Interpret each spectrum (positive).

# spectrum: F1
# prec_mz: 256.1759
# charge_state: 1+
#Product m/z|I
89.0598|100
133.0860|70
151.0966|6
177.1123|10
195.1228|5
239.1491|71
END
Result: pentaethylene glycol, OCCOCCOCCOCCOCCO; C10H22O6, [M+NH4]+. No standard was run. Class: Organooxygen compounds. Confidence 0.91. Observed at 2.2 min.
Structure candidates for C10H22O6 [M+NH4]+, most likely first: pentaethylene glycol, OCCOCCOCCOCCOCCO 0.91; something else 0.09
Peaks: 89.0598 C4H9O2+ (*CCOCCO); 133.0860 C6H13O3+ (*CCOCCOCCO); 151.0966 C6H15O4+ (*OCCOCCOCCO); 177.1123 C8H17O4+ (*CCOCCOCCOCCO); 195.1228 C8H19O5+ (*OCCOCCOCCOCCO); 239.1491 C10H23O6+ (NH3 lost)

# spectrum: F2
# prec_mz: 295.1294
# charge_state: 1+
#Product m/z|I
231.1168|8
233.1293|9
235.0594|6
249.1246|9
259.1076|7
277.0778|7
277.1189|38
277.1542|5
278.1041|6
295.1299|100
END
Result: Ion formula C14H19N2O5+; adduct and structure open. Confidence 1.00. Observed at 2.3 min.
Peaks: 233.1293 C13H17N2O2+ (CH2O3 lost); 249.1246 C13H17N2O3+ (CH2O2 lost); 259.1076 C14H15N2O3+ (2 H2O lost); 277.1189 C14H17N2O4+ (H2O lost); 295.1299 precursor

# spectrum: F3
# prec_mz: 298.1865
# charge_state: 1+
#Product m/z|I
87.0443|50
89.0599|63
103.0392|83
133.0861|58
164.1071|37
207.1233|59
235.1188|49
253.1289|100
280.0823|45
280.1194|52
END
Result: Ion formula C12H28NO7+; adduct and structure open. Confidence 0.96. Observed at 2.2 min.
Peaks: 87.0443 C4H7O2+; 89.0599 C4H9O2+; 103.0392 C4H7O3+; 133.0861 C6H13O3+; 164.1071 C10H14NO+; 207.1233 C9H19O5+ (C3H9NO2 lost); 235.1188 C10H19O6+ (C2H9NO lost); 253.1289 C10H21O7+ (C2H7N lost)

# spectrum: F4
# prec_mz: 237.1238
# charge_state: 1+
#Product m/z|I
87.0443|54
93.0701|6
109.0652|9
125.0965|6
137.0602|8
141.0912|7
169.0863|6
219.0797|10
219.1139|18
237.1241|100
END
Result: Ion formula C12H17N2O3+; adduct and structure open. Confidence 0.99. Observed at 2.2 min.
Peaks: 87.0443 C4H7O2+; 93.0701 C7H9+; 109.0652 C7H9O+; 125.0965 C8H13O+; 137.0602 C8H9O2+; 141.0912 C8H13O2+ (C4H4N2O lost); 169.0863 C9H13O3+ (C3H4N2 lost); 219.1139 C12H15N2O2+ (H2O lost); 237.1241 precursor

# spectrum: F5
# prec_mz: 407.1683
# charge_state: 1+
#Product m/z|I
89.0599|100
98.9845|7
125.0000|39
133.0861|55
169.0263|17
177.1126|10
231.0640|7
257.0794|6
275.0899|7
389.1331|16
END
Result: C14H32O11P+; most likely C14H31O11P as [M+H]+. No structure assigned. Class: Organic phosphoric acids and derivatives. Confidence 0.95. Observed at 2.2 min.
Structure candidates for C14H31O11P [M+H]+, most likely first: O=P(O)(O)OCCOCCOCCOCCOCCOCCOCCO (in silico) 0.20; something else 0.80
Peaks: 89.0599 C4H9O2+; 98.9845 H4O4P+; 125.0000 C2H6O4P+; 133.0861 C6H13O3+; 169.0263 C4H10O5P+; 177.1126 C8H17O4+; 231.0640 C6H16O7P+; 257.0794 C8H18O7P+; 275.0899 C8H20O8P+

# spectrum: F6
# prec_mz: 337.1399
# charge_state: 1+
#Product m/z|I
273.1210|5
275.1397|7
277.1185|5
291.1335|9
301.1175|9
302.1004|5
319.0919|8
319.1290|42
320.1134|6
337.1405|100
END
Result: C16H21N2O6+; most likely C16H20N2O6 as [M+H]+. No structure assigned. Confidence 0.76. Observed at 2.3 min.
Peaks: 273.1210 C12H19NO6+•; 275.1397 C15H19N2O3+ (CH2O3 lost); 277.1185 C14H17N2O4+ (C2H4O2 lost); 291.1335 C15H19N2O4+ (CH2O2 lost); 319.1290 C16H19N2O5+ (H2O lost); 320.1134 C16H18NO6+ (NH3 lost); 337.1405 precursor

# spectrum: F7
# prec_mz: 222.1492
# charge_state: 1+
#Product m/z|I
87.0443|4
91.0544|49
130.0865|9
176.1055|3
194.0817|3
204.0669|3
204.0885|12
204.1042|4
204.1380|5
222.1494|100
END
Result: Ion formula C13H20NO2+; adduct and structure open. Confidence 1.00. Observed at 2.2 min.
Peaks: 87.0443 C4H7O2+; 91.0544 C7H7+; 130.0865 C6H12NO2+ (C7H8 lost); 204.1380 C13H18NO+ (H2O lost); 222.1494 precursor

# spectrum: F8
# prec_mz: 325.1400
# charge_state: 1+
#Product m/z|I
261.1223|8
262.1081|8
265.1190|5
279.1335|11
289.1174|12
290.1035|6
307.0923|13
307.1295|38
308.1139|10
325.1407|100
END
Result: Ion formula C15H21N2O6+; adduct and structure open. Confidence 0.99. Observed at 2.2 min.
Peaks: 262.1081 C14H16NO4+ (CH5NO2 lost); 265.1190 C13H17N2O4+ (C2H4O2 lost); 279.1335 C14H19N2O4+ (CH2O2 lost); 290.1035 C15H16NO5+ (H2O + NH3 lost); 307.1295 C15H19N2O5+ (H2O lost); 308.1139 C15H18NO6+ (NH3 lost); 325.1407 precursor

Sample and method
Source given for the study: environmental samples
Mass spectrometer: Q Exactive
Preparation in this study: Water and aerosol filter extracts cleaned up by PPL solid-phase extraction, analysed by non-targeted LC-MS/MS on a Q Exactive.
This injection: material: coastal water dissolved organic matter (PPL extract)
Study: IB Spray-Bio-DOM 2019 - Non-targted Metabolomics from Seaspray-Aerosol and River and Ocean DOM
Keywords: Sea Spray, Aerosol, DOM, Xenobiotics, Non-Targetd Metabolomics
